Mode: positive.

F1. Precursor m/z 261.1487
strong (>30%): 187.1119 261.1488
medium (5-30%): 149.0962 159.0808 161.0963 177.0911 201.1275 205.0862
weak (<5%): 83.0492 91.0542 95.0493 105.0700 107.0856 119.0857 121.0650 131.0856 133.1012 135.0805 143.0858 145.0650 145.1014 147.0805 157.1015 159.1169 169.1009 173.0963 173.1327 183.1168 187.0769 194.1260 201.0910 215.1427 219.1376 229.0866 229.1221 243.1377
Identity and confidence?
Composition C16H21O3+; not identified further. Estimated probability 1.00. RT = 8.7 min.
Annotated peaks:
- 261.1488 C16H21O3+ precursor
- 243.1377 C16H19O2+ (loss of H2O)
- 229.1221 C15H17O2+ (loss of CH4O)
- 219.1376 C14H19O2+ (loss of C2H2O)
- 205.0862 C12H13O3+ (loss of C4H8)
- 201.1275 C14H17O+ (loss of C2H4O2)
- 201.0910 C13H13O2+ (loss of C3H8O)
- 187.1119 C13H15O+ (loss of C3H6O2)
- 183.1168 C14H15+ (loss of C2H6O3)
- 177.0911 C11H13O2+ (loss of C5H8O)
- 173.1327 C13H17+ (loss of C3H4O3)
- 173.0963 C12H13O+ (loss of C4H8O2)
- 169.1009 C13H13+ (loss of C3H8O3)
- 161.0963 C11H13O+
- 159.1169 C12H15+
- 159.0808 C11H11O+
- 157.1015 C12H13+
- 149.0962 C10H13O+
- 145.1014 C11H13+
- 145.0650 C10H9O+
- 135.0805 C9H11O+
- 133.1012 C10H13+
- 131.0856 C10H11+
- 119.0857 C9H11+
- 105.0700 C8H9+
- 95.0493 C6H7O+

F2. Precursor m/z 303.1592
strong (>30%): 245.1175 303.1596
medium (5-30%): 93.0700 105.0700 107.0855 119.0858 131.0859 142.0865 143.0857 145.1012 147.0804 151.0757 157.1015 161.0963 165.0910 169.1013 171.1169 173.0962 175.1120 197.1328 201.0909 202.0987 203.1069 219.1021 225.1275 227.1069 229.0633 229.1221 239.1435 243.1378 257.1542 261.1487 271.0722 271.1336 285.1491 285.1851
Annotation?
Composition C18H23O4+; not identified further. Estimated probability 1.00. RT = 8.7 min.
Annotated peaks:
- 303.1596 C18H23O4+ precursor
- 285.1491 C18H21O3+ (loss of H2O)
- 271.1336 C17H19O3+ (loss of CH4O)
- 261.1487 C16H21O3+ (loss of C2H2O)
- 257.1542 C17H21O2+ (loss of CH2O2)
- 245.1175 C15H17O3+ (loss of C3H6O)
- 243.1378 C16H19O2+ (loss of C2H4O2)
- 239.1435 C17H19O+ (loss of CH2O2 + H2O)
- 229.1221 C15H17O2+ (loss of C3H6O2)
- 227.1069 C15H15O2+ (loss of C3H8O2)
- 225.1275 C16H17O+ (loss of C2H6O3)
- 219.1021 C13H15O3+ (loss of C5H8O)
- 203.1069 C13H15O2+
- 202.0987 C13H14O2+•
- 201.0909 C13H13O2+
- 197.1328 C15H17+
- 175.1120 C12H15O+
- 173.0962 C12H13O+
- 171.1169 C13H15+
- 169.1013 C13H13+
- 165.0910 C10H13O2+
- 161.0963 C11H13O+
- 157.1015 C12H13+
- 151.0757 C9H11O2+
- 147.0804 C10H11O+
- 145.1012 C11H13+
- 143.0857 C11H11+
- 131.0859 C10H11+
- 119.0858 C9H11+
- 107.0855 C8H11+
- 105.0700 C8H9+
- 93.0700 C7H9+

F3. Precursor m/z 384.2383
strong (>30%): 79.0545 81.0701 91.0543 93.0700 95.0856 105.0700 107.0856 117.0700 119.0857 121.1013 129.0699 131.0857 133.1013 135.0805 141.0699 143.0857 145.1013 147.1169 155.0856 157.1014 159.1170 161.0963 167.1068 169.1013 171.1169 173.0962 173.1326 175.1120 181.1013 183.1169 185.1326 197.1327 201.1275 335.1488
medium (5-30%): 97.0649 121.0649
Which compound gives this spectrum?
Ion C20H34NO6+, likely [M+NH4]+ of C20H30O6; structure open. Estimated probability 0.99. RT = 8.7 min.
Annotated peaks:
- 201.1275 C14H17O+
- 197.1327 C15H17+
- 185.1326 C14H17+
- 183.1169 C14H15+
- 181.1013 C14H13+
- 175.1120 C12H15O+
- 173.1326 C13H17+
- 173.0962 C12H13O+
- 171.1169 C13H15+
- 169.1013 C13H13+
- 167.1068 C10H15O2+
- 161.0963 C11H13O+
- 159.1170 C12H15+
- 157.1014 C12H13+
- 155.0856 C12H11+
- 147.1169 C11H15+
- 145.1013 C11H13+
- 143.0857 C11H11+
- 141.0699 C11H9+
- 135.0805 C9H11O+
- 133.1013 C10H13+
- 131.0857 C10H11+
- 129.0699 C10H9+
- 121.1013 C9H13+
- 121.0649 C8H9O+
- 119.0857 C9H11+
- 117.0700 C9H9+
- 107.0856 C8H11+
- 105.0700 C8H9+
- 97.0649 C6H9O+
- 95.0856 C7H11+
- 93.0700 C7H9+
- 91.0543 C7H7+
- 81.0701 C6H9+
- 79.0545 C6H7+

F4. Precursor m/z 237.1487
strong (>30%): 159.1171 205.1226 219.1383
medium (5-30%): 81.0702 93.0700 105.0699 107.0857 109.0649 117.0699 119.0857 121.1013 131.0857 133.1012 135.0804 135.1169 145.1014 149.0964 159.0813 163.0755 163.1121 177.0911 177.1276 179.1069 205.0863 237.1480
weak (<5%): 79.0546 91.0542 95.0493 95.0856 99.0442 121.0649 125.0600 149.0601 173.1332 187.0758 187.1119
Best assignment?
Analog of Methyl jasmonate (CCC=CCC1C(=O)CCC1CC(=O)OC); mass difference +12.0000, +C. Formula C14H20O3, [M+H]+. The scaffold is a hypothesis. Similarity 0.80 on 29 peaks. RT = 8.7 min.
Annotated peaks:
- 237.1480 C14H21O3+ precursor
- 219.1383 C14H19O2+ (loss of H2O)
- 205.1226 C13H17O2+ (loss of CH4O)
- 187.1119 C13H15O+ (loss of CH6O2)
- 177.1276 C12H17O+ (loss of C2H4O2)
- 177.0911 C11H13O2+ (loss of C3H8O)
- 173.1332 C13H17+ (loss of CH2O2 + H2O)
- 163.1121 C11H15O+ (loss of C3H6O2)
- 163.0755 C10H11O2+ (loss of C4H10O)
- 159.1171 C12H15+ (loss of C2H6O3)
- 149.0964 C10H13O+ (loss of C4H8O2)
- 149.0601 C9H9O2+ (loss of C5H12O)
- 145.1014 C11H13+ (loss of C3H8O3)
- 135.1169 C10H15+
- 135.0804 C9H11O+
- 133.1012 C10H13+
- 131.0857 C10H11+
- 121.1013 C9H13+
- 121.0649 C8H9O+
- 119.0857 C9H11+
- 117.0699 C9H9+
- 109.0649 C7H9O+
- 107.0857 C8H11+
- 105.0699 C8H9+
- 95.0856 C7H11+
- 95.0493 C6H7O+
- 93.0700 C7H9+
- 91.0542 C7H7+
- 81.0702 C6H9+
- 79.0546 C6H7+

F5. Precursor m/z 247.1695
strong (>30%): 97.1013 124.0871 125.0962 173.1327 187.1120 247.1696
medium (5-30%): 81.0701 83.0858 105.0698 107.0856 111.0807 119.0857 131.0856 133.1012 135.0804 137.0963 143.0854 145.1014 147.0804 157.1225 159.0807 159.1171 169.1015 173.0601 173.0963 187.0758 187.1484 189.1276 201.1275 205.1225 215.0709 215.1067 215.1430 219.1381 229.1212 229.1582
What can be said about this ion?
Composition C16H23O2+; not identified further. Estimated probability 0.99. RT = 8.7 min.
Annotated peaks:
- 247.1696 C16H23O2+ precursor
- 229.1582 C16H21O+ (loss of H2O)
- 219.1381 C14H19O2+ (loss of C2H4)
- 215.1430 C15H19O+ (loss of CH4O)
- 205.1225 C13H17O2+ (loss of C3H6)
- 201.1275 C14H17O+ (loss of C2H6O)
- 189.1276 C13H17O+ (loss of C3H6O)
- 187.1484 C14H19+ (loss of C2H4O2)
- 187.1120 C13H15O+ (loss of C3H8O)
- 173.1327 C13H17+ (loss of C3H6O2)
- 173.0963 C12H13O+ (loss of C4H10O)
- 169.1015 C13H13+ (loss of C3H10O2)
- 159.1171 C12H15+ (loss of C4H8O2)
- 159.0807 C11H11O+ (loss of C5H12O)
- 157.1225 C9H17O2+ (loss of C7H6)
- 147.0804 C10H11O+
- 145.1014 C11H13+
- 143.0854 C11H11+
- 137.0963 C9H13O+
- 135.0804 C9H11O+
- 133.1012 C10H13+
- 131.0856 C10H11+
- 125.0962 C8H13O+
- 119.0857 C9H11+
- 111.0807 C7H11O+
- 107.0856 C8H11+
- 105.0698 C8H9+
- 97.1013 C7H13+
- 83.0858 C6H11+
- 81.0701 C6H9+

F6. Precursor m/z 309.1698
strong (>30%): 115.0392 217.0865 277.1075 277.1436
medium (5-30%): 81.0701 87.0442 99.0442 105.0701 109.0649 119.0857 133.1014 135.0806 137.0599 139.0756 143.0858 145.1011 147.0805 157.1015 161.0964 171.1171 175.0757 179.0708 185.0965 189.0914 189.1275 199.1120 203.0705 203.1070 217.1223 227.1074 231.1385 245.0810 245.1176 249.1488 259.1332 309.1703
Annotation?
Composition C17H25O5+; not identified further. Estimated probability 0.98. RT = 8.7 min.
Annotated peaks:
- 309.1703 C17H25O5+ precursor
- 277.1436 C16H21O4+ (loss of CH4O)
- 259.1332 C16H19O3+ (loss of CH6O2)
- 249.1488 C15H21O3+ (loss of C2H4O2)
- 245.1176 C15H17O3+ (loss of C2H8O2)
- 231.1385 C15H19O2+ (loss of C2H6O3)
- 227.1074 C15H15O2+ (loss of C2H10O3)
- 217.1223 C14H17O2+ (loss of C3H8O3)
- 203.1070 C13H15O2+
- 199.1120 C14H15O+
- 189.1275 C13H17O+
- 189.0914 C12H13O2+
- 179.0708 C10H11O3+
- 175.0757 C11H11O2+
- 171.1171 C13H15+
- 161.0964 C11H13O+
- 157.1015 C12H13+
- 147.0805 C10H11O+
- 145.1011 C11H13+
- 143.0858 C11H11+
- 139.0756 C8H11O2+
- 137.0599 C8H9O2+
- 135.0806 C9H11O+
- 133.1014 C10H13+
- 119.0857 C9H11+
- 115.0392 C5H7O3+
- 109.0649 C7H9O+
- 105.0701 C8H9+
- 99.0442 C5H7O2+
- 87.0442 C4H7O2+
- 81.0701 C6H9+

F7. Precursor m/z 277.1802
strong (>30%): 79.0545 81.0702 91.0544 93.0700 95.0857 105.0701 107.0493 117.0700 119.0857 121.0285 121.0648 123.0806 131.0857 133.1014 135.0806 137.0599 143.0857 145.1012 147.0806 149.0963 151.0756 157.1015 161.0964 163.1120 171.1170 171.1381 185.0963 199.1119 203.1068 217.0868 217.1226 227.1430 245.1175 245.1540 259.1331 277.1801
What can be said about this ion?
Composition C17H25O3+; not identified further. Estimated probability 0.99. RT = 8.7 min.
Annotated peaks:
- 277.1801 C17H25O3+ precursor
- 245.1540 C16H21O2+ (loss of CH4O)
- 227.1430 C16H19O+ (loss of CH6O2)
- 217.1226 C14H17O2+ (loss of C3H8O)
- 203.1068 C13H15O2+ (loss of C4H10O)
- 199.1119 C14H15O+ (loss of C3H10O2)
- 171.1381 C10H19O2+
- 171.1170 C13H15+
- 163.1120 C11H15O+
- 161.0964 C11H13O+
- 157.1015 C12H13+
- 151.0756 C9H11O2+
- 149.0963 C10H13O+
- 147.0806 C10H11O+
- 145.1012 C11H13+
- 143.0857 C11H11+
- 137.0599 C8H9O2+
- 135.0806 C9H11O+
- 133.1014 C10H13+
- 131.0857 C10H11+
- 123.0806 C8H11O+
- 121.0648 C8H9O+
- 121.0285 C7H5O2+
- 119.0857 C9H11+
- 117.0700 C9H9+
- 107.0493 C7H7O+
- 105.0701 C8H9+
- 95.0857 C7H11+
- 93.0700 C7H9+
- 91.0544 C7H7+
- 81.0702 C6H9+
- 79.0545 C6H7+

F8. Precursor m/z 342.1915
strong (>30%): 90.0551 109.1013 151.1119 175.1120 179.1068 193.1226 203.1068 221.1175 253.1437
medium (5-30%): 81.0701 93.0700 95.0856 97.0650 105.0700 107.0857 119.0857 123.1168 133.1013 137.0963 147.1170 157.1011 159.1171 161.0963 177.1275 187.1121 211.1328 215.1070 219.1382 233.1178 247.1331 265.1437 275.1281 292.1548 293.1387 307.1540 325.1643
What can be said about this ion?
Composition C17H28NO6+; not identified further. Estimated probability 0.97. RT = 8.7 min.
Annotated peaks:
- 325.1643 C17H25O6+ (loss of NH3)
- 307.1540 C17H23O5+ (loss of H2O + NH3)
- 293.1387 C16H21O5+ (loss of CH7NO)
- 292.1548 C16H22NO4+ (loss of CH6O2)
- 275.1281 C16H19O4+ (loss of CH9NO2)
- 265.1437 C15H21O4+ (loss of C2H7NO2)
- 253.1437 C14H21O4+ (loss of C3H7NO2)
- 247.1331 C15H19O3+ (loss of C2H9NO3)
- 233.1178 C14H17O3+
- 221.1175 C13H17O3+
- 219.1382 C14H19O2+
- 215.1070 C14H15O2+
- 211.1328 C12H19O3+
- 193.1226 C12H17O2+
- 187.1121 C13H15O+
- 179.1068 C11H15O2+
- 177.1275 C12H17O+
- 175.1120 C12H15O+
- 161.0963 C11H13O+
- 159.1171 C12H15+
- 157.1011 C12H13+
- 151.1119 C10H15O+
- 147.1170 C11H15+
- 137.0963 C9H13O+
- 133.1013 C10H13+
- 123.1168 C9H15+
- 119.0857 C9H11+
- 109.1013 C8H13+
- 107.0857 C8H11+
- 105.0700 C8H9+
- 97.0650 C6H9O+
- 95.0856 C7H11+
- 93.0700 C7H9+
- 90.0551 C3H8NO2+
- 81.0701 C6H9+

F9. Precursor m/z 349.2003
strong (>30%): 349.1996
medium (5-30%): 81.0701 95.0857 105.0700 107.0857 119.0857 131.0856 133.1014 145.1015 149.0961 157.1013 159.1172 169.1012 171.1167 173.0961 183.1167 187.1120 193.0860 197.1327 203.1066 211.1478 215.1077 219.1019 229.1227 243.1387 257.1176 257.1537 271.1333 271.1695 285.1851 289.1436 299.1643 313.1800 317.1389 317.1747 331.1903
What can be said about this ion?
Composition C20H29O5+; not identified further. Estimated probability 1.00. RT = 8.7 min.
Annotated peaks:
- 349.1996 C20H29O5+ precursor
- 331.1903 C20H27O4+ (loss of H2O)
- 317.1747 C19H25O4+ (loss of CH4O)
- 313.1800 C20H25O3+ (loss of 2 H2O)
- 299.1643 C19H23O3+ (loss of CH6O2)
- 289.1436 C17H21O4+ (loss of C3H8O)
- 285.1851 C19H25O2+ (loss of CH2O2 + H2O)
- 271.1695 C18H23O2+ (loss of C2H6O3)
- 271.1333 C17H19O3+ (loss of C3H10O2)
- 257.1537 C17H21O2+ (loss of C3H8O3)
- 243.1387 C16H19O2+
- 229.1227 C15H17O2+
- 219.1019 C13H15O3+
- 215.1077 C14H15O2+
- 211.1478 C16H19+
- 203.1066 C13H15O2+
- 197.1327 C15H17+
- 193.0860 C11H13O3+
- 187.1120 C13H15O+
- 183.1167 C14H15+
- 173.0961 C12H13O+
- 171.1167 C13H15+
- 169.1012 C13H13+
- 159.1172 C12H15+
- 157.1013 C12H13+
- 149.0961 C10H13O+
- 145.1015 C11H13+
- 133.1014 C10H13+
- 131.0856 C10H11+
- 119.0857 C9H11+
- 107.0857 C8H11+
- 105.0700 C8H9+
- 95.0857 C7H11+
- 81.0701 C6H9+

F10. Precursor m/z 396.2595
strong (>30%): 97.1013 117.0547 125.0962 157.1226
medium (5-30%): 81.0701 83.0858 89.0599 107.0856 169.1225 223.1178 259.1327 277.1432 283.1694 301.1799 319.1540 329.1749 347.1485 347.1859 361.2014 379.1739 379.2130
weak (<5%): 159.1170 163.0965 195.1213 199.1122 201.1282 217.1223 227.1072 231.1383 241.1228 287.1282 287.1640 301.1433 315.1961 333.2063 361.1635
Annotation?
Ion C18H38NO8+, likely [M+NH4]+ of C18H34O8; structure open. Estimated probability 0.97. RT = 8.8 min.
Annotated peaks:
- 223.1178 C9H19O6+
- 217.1223 C14H17O2+
- 201.1282 C14H17O+
- 199.1122 C14H15O+
- 169.1225 C10H17O2+
- 163.0965 C7H15O4+
- 159.1170 C12H15+
- 157.1226 C9H17O2+
- 125.0962 C8H13O+
- 117.0547 C5H9O3+
- 107.0856 C8H11+
- 97.1013 C7H13+
- 89.0599 C4H9O2+
- 83.0858 C6H11+
- 81.0701 C6H9+

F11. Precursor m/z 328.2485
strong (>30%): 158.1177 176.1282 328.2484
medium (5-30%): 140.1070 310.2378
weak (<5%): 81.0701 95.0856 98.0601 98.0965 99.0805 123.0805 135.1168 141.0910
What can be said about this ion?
Level 3: C18H33NO4 | [M+H]+ | CC(C)CC1NC(=O)CCCCCCCC(C)OC(=O)CC1O or isomer. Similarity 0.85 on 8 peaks. RT = 8.8 min.
Annotated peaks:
- 328.2484 C18H34NO4+ precursor
- 310.2378 C18H32NO3+ (loss of H2O)
- 176.1282 C8H18NO3+
- 158.1177 C8H16NO2+
- 140.1070 C8H14NO+
- 135.1168 C10H15+
- 123.0805 C8H11O+

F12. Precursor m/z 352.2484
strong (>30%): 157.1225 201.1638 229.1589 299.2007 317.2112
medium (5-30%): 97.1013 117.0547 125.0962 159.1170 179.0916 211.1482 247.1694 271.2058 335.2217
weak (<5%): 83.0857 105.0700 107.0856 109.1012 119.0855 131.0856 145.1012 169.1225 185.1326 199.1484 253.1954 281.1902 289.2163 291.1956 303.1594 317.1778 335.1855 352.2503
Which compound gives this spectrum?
Ion C20H34NO4+, likely [M+NH4]+ of C20H30O4; structure open. Estimated probability 0.96. RT = 8.8 min.
Annotated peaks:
- 352.2503 C20H34NO4+ precursor
- 335.2217 C20H31O4+ (loss of NH3)
- 317.2112 C20H29O3+ (loss of H2O + NH3)
- 299.2007 C20H27O2+ (loss of 2 H2O + NH3)
- 281.1902 C20H25O+ (loss of H9NO3)
- 271.2058 C19H27O+ (loss of CH7NO3)
- 247.1694 C16H23O2+
- 201.1638 C15H21+
- 159.1170 C12H15+
- 157.1225 C9H17O2+
- 125.0962 C8H13O+
- 119.0855 C9H11+
- 117.0547 C5H9O3+
- 97.1013 C7H13+

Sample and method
Source given for the study: Ocean Environmental Samples
MS platform: Q Exactive
Sample metadata: method: Q Exactive
Title: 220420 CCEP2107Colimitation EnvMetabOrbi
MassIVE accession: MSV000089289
